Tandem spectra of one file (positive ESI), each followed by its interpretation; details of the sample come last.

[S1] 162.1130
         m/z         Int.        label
    162.1127          999 C7H16NO3+ (precursor)
    103.0393          193 C4H7O3+ (loss of C3H9N)
     60.0815          150    C3H10N+
    100.0760           67 C5H10NO+ (loss of C2H6O2)
    102.0918           67 C5H12NO+ (loss of C2H4O2)
     85.0288           64 C4H5O2+ (loss of C3H11NO)
    121.0763           63
    138.9928           56
    135.0665           50
    122.0588           43
    122.0841           40
    120.0555           40
    134.0715           39
    135.0914           28
ID: The ion is C7H16NO3+. Estimated probability 0.99. RT 12.1 min.

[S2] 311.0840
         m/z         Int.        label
    311.0805          999 C12H15N4O4S+ (precursor)
    156.0769          696 C6H10N3O2+
    108.0448          447    C6H6NO+
    156.0113          368  C6H6NO2S+
    107.0859          351     C8H11+
    125.0963          310    C8H13O+
    211.1691          310
    193.1588          279
    127.1119          254
    293.2103          238
    109.1017          204     C8H13+
    275.2001          186
     69.0341          185     C4H5O+
    105.0704          179      C8H9+
ID: [M+H]+ of C12H14N4O4S: Sulfadimethoxine, COc1cc(NS(=O)(=O)c2ccc(N)cc2)nc(OC)n1, or an isomer much like it. Class: Benzene and substituted derivatives. Estimated probability 0.95. RT 4.1 min.
Ranked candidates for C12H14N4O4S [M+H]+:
  Sulfadimethoxine, COc1cc(NS(=O)(=O)c2ccc(N)cc2)nc(OC)n1: 0.43
  Sulfadoxine, COc1ncnc(NS(=O)(=O)c2ccc(N)cc2)c1OC: 0.09
  sulphamoprine, COc1cc(OC)nc(NS(=O)(=O)c2ccc(N)cc2)n1: 0.07
  not listed: 0.41

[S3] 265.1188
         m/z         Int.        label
    100.0761          999   C5H10NO+
    247.1328          372
     99.0444          335    C5H7O2+
     72.0450          306    C3H6NO+
     93.0703          262      C7H9+
     95.0858          249     C7H11+
    205.1219          192
     85.0654          185     C5H9O+
    121.1014          183     C9H13+
    109.0653          178     C7H9O+
     81.0706          178      C6H9+
     67.0550          174      C5H7+
    135.0807          169
    119.0858          155     C9H11+
ID: Likely formula C13H16N2O4 ([M+H]+, ion C13H17N2O4+). Estimated probability 0.94. RT 5.1 min.

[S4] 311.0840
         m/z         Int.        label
    311.0806          999 C12H15N4O4S+ (precursor)
    156.0768          566 C6H10N3O2+
    108.0447          439    C6H6NO+
    156.0114          346  C6H6NO2S+
    107.0859          287     C8H11+
    193.1591          212
    211.1693          210
     92.0500          178     C6H6N+
     71.0497          171     C4H7O+
    293.2104          168
    127.1120          163
     95.0860          153     C7H11+
    123.0806          151    C8H11O+
    275.2004          150
ID: [M+H]+ of C12H14N4O4S: Sulfadimethoxine, COc1cc(NS(=O)(=O)c2ccc(N)cc2)nc(OC)n1, or an isomer much like it. Class: Benzene and substituted derivatives. Estimated probability 0.94. RT 4.1 min.
Ranked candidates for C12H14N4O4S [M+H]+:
  Sulfadimethoxine, COc1cc(NS(=O)(=O)c2ccc(N)cc2)nc(OC)n1: 0.43
  Sulfadoxine, COc1ncnc(NS(=O)(=O)c2ccc(N)cc2)c1OC: 0.09
  sulphamoprine, COc1cc(OC)nc(NS(=O)(=O)c2ccc(N)cc2)n1: 0.07
  not listed: 0.41

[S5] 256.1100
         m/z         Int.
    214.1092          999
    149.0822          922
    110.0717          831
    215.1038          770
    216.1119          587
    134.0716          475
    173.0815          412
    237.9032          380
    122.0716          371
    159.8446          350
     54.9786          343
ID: Unknown. RT 11.5 min.

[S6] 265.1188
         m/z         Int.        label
    100.0761          999   C5H10NO+
     99.0445          469    C5H7O2+
     72.0450          375    C3H6NO+
     81.0704          373      C6H9+
     93.0703          370      C7H9+
    135.0802          319
    247.1328          317
    109.0651          244     C7H9O+
     95.0860          242     C7H11+
    205.1222          236
    121.1015          210     C9H13+
     55.0549          209      C4H7+
     95.0496          206     C6H7O+
    247.1695          202
ID: Likely formula C13H16N2O4 ([M+H]+, ion C13H17N2O4+). Estimated probability 0.92. RT 5.0 min.

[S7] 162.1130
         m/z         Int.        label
    162.1127          999 C7H16NO3+ (precursor)
    103.0394          192 C4H7O3+ (loss of C3H9N)
     60.0815          128    C3H10N+
     85.0290           72 C4H5O2+ (loss of C3H11NO)
    100.0762           67 C5H10NO+ (loss of C2H6O2)
    102.0919           44 C5H12NO+ (loss of C2H4O2)
    106.0738           29
    138.9927           24
    134.0697           20
     73.0290           17 C3H5O2+ (loss of C4H11NO)
    147.0789           17
    121.0760           15
     70.0658           14 C4H8N+ (loss of C3H8O3)
    144.0652           14
ID: The ion is C7H16NO3+. Estimated probability 1.00. RT 12.1 min.

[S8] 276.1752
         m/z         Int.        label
    276.1753          999 C20H22N+ (precursor)
    216.0935          428   C17H12+•
    215.0857          274
    205.1016          247 C16H13+ (loss of C4H9N)
     84.0812          243    C5H10N+
    231.1169          225 C18H15+ (loss of C2H7N)
     58.0659          207 C3H8N+ dimethyliminium
    203.0851           93 C16H11+ (loss of C4H11N)
    191.0865           85 C15H11+ (loss of C5H11N)
     81.0705           81
    153.0706           79     C12H9+
    200.9463           61
ID: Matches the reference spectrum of cyclobenzaprine. Formula C20H21N, ion [M+H]+, structure CN(C)CCC=C1c2ccccc2C=Cc2ccccc21. Compound class: Benzenoids / Dibenzocycloheptenes. RT 4.5 min.

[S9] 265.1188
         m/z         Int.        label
    100.0761          999   C5H10NO+
     72.0450          387    C3H6NO+
    247.1322          351
     99.0443          345    C5H7O2+
     93.0703          312      C7H9+
     81.0704          280      C6H9+
    109.0653          247     C7H9O+
    205.1231          246
     95.0861          246     C7H11+
     85.0653          242     C5H9O+
    105.0702          229      C8H9+
    107.0857          224     C8H11+
    119.0857          221     C9H11+
     79.0549          202      C6H7+
ID: Likely formula C13H16N2O4 ([M+H]+, ion C13H17N2O4+). Estimated probability 0.93. RT 5.1 min.

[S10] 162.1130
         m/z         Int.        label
    162.1127          999 C7H16NO3+ (precursor)
    103.0394          173 C4H7O3+ (loss of C3H9N)
     60.0815          125    C3H10N+
    102.0916           66 C5H12NO+ (loss of C2H4O2)
     85.0289           56 C4H5O2+ (loss of C3H11NO)
    100.0762           47 C5H10NO+ (loss of C2H6O2)
    106.0737           36
    135.0918           18
    134.0594           17
    122.0846           15
    120.0553           15
    122.0593           13
    121.0754           13
    135.0664           13
ID: The ion is C7H16NO3+. Estimated probability 1.00. RT 12.1 min.

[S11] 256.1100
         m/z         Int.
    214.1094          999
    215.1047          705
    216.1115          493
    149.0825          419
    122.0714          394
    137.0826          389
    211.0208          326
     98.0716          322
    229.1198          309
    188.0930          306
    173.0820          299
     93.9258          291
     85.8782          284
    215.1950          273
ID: Unknown. RT 11.7 min.

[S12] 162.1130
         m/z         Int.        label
    162.1127          999 C7H16NO3+ (precursor)
    103.0393          219 C4H7O3+ (loss of C3H9N)
     60.0815          165    C3H10N+
    102.0915           67 C5H12NO+ (loss of C2H4O2)
     85.0289           58 C4H5O2+ (loss of C3H11NO)
    100.0762           53 C5H10NO+ (loss of C2H6O2)
    106.0739           42
     98.0969           23 C6H12N+ (loss of CH2O2 + H2O)
    134.0686           20
    117.0699           20
    122.0843           19
    106.0659           19
     58.0658           18     C3H8N+
     70.0656           18 C4H8N+ (loss of C3H8O3)
ID: The ion is C7H16NO3+. Estimated probability 1.00. RT 12.1 min.

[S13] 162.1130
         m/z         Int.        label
    162.1131          999 C7H16NO3+ (precursor)
    103.0394          231 C4H7O3+ (loss of C3H9N)
     60.0815          152    C3H10N+
     85.0288          100 C4H5O2+ (loss of C3H11NO)
    106.0737           79
    102.0919           67 C5H12NO+ (loss of C2H4O2)
    147.0404           42
    106.0661           35
    134.0693           33
    100.0760           33 C5H10NO+ (loss of C2H6O2)
    142.0339           25
    120.0560           25
    121.0766           24
    105.0343           22
ID: The ion is C7H16NO3+. Estimated probability 1.00. RT 12.1 min.

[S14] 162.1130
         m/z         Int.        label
    162.1127          999 C7H16NO3+ (precursor)
    103.0394          186 C4H7O3+ (loss of C3H9N)
     60.0815          138    C3H10N+
    100.0761           72 C5H10NO+ (loss of C2H6O2)
     85.0289           67 C4H5O2+ (loss of C3H11NO)
    102.0916           57 C5H12NO+ (loss of C2H4O2)
    121.0763           38
    138.9930           35
    122.0588           33
    106.0737           31
    135.0665           29
    134.0703           19
    120.0556           19
     73.0290           18 C3H5O2+ (loss of C4H11NO)
ID: The ion is C7H16NO3+. Estimated probability 1.00. RT 12.1 min.

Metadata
Source given for the study: chemicals
Instrument: Q Exactive Plus
This injection: setting: Metal surface; dose: 0.005 uM; material: cyclobenzaprine; time: 45 min
Data set: Swabbing Project Massive Documents data
